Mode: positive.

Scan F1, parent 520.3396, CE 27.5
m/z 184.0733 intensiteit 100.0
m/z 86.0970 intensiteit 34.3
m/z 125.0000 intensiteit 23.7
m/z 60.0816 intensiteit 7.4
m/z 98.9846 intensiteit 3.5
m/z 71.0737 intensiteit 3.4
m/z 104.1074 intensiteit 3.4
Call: Assigned ions: 184.0733 C5H15NO4P+, 125.0000 C2H6O4P+, 86.0970 C5H12N+. Lipid: LPC 18:2 (C26H50NO7P, [M+H]+).

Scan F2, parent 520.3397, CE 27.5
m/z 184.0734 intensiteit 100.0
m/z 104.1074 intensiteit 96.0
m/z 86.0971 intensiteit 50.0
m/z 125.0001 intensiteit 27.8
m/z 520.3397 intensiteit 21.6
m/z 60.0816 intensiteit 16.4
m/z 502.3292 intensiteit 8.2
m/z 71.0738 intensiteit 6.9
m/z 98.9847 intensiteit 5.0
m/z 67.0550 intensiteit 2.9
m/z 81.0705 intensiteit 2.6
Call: Fragments: 184.0734 C5H15NO4P+, 104.1074 C5H14NO+. Fragments are those of a lysophosphatidylcholine. Mass fits LPC 18:2, C26H50NO7P, as [M+H]+.

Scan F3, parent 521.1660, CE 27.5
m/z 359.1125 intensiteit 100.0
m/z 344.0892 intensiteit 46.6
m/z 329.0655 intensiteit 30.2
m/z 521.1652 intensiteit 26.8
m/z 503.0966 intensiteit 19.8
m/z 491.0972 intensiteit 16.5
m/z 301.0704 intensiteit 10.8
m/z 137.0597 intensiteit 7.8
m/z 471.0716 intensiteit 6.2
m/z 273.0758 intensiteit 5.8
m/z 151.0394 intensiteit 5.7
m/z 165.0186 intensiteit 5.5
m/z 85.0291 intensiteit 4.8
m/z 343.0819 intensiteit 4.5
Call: Peaks explained: 359.1125 C19H19O7+, 329.0655 C17H13O7+, 301.0704 C16H13O6+, 137.0597 C8H9O2+. Likely formula C25H28O12 ([M+H]+, ion C25H29O12+). Estimated probability 0.94.

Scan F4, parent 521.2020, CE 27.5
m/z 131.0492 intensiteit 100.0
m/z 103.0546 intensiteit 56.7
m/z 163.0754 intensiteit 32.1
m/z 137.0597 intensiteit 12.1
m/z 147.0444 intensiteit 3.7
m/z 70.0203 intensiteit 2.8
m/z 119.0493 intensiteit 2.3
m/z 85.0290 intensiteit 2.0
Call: Fragments: 131.0492 C9H7O+, 103.0546 C8H7+. Ion formula C26H33O11+; adduct and structure open. Estimated probability 1.00.

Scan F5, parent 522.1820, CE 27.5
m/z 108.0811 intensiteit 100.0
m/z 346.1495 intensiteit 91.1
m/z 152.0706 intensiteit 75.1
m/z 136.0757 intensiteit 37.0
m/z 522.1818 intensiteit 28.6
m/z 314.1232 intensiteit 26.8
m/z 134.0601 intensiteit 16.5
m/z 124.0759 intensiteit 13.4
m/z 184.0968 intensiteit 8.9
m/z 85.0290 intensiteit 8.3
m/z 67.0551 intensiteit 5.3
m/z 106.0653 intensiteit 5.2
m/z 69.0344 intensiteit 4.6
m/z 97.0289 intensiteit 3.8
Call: Main product ions: 346.1495 C15H24NO8+, 314.1232 C14H20NO7+, 152.0706 C8H10NO2+, 136.0757 C8H10NO+, 134.0601 C8H8NO+, 108.0811 C7H10N+. Ion formula C21H32NO14+; adduct and structure open. Estimated probability 0.93.

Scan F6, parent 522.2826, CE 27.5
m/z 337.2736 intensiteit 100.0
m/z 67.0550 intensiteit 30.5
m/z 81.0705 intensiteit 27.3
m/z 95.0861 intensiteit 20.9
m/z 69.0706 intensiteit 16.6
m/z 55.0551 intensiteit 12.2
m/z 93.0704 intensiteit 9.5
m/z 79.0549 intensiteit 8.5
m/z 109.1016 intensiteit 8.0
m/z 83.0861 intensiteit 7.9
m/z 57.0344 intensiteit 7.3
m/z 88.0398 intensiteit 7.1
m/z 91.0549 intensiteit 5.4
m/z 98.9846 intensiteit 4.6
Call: Ion formula C24H45NO9P+; adduct and structure open. Likely class: Glycerophospholipids. Estimated probability 0.99.

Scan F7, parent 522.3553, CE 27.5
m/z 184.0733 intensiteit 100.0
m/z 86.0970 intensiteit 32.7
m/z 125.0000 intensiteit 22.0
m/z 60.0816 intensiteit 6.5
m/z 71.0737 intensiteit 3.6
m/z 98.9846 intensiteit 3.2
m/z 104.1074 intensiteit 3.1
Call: Peaks explained: 184.0733 C5H15NO4P+, 125.0000 C2H6O4P+, 86.0970 C5H12N+. Level 3: LPC 18:1 | C26H52NO7P | [M+H]+.

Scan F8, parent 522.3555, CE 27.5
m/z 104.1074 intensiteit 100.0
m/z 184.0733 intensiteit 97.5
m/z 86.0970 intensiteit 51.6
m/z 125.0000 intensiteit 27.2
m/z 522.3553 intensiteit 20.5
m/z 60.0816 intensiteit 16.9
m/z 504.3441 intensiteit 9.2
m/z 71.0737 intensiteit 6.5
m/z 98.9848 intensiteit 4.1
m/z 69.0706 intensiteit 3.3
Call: Peaks explained: 184.0733 C5H15NO4P+, 104.1074 C5H14NO+. lysophosphatidylcholine; LPC 18:1; C26H52NO7P; [M+H]+.

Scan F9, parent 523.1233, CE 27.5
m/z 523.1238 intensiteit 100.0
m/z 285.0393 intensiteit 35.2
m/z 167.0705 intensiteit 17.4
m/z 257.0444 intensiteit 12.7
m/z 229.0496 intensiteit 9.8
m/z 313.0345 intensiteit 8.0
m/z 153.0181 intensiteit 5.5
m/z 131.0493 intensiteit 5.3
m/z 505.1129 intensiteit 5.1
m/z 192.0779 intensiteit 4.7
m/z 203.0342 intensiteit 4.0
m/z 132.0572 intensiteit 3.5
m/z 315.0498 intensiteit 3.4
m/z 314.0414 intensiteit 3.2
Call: Main product ions: 285.0393 C15H9O6+, 257.0444 C14H9O5+, 229.0496 C13H9O4+, 167.0705 C9H11O3+. Ion formula C27H23O11+; adduct and structure open. Estimated probability 1.00.

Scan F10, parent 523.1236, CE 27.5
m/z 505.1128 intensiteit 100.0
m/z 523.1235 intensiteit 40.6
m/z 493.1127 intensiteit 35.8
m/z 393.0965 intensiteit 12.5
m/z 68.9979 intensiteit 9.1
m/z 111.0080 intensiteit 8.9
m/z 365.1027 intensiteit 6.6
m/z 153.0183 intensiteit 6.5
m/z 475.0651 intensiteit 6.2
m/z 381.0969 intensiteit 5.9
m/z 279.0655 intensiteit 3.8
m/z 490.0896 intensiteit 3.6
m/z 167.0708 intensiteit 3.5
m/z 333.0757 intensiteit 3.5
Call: Main product ions: 505.1128 C27H21O10+, 493.1127 C26H21O10+, 393.0965 C22H17O7+. Tentative composition C27H23O11+. Estimated probability 0.88.

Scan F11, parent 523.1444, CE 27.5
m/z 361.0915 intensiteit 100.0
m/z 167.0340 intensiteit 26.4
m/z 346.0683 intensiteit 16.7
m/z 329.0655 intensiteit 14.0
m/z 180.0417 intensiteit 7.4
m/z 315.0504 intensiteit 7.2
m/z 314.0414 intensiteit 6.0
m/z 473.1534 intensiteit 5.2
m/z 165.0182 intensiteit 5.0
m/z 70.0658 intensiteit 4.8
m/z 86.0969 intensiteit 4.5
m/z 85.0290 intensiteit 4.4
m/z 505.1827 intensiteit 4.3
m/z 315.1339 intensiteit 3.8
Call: Main product ions: 361.0915 C18H17O8+, 329.0655 C17H13O7+, 315.0504 C16H11O7+, 167.0340 C8H7O4+. Likely formula C24H26O13 ([M+H]+, ion C24H27O13+). Estimated probability 1.00.

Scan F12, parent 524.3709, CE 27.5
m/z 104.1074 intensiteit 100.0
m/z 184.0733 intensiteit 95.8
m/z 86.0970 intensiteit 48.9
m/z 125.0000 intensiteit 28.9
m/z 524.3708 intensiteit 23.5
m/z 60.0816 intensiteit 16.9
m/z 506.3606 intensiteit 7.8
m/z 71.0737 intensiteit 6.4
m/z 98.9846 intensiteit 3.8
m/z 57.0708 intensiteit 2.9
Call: [M+H]+ of LPC 18:0, C26H54NO7P (rule-based lipid annotation).

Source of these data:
Species named by the depositors: Albizia julibrissin
Instrument: Q Exactive
Data set: Reference metabolome of Albizia julibrissin, several tissues, redundant spectra removed
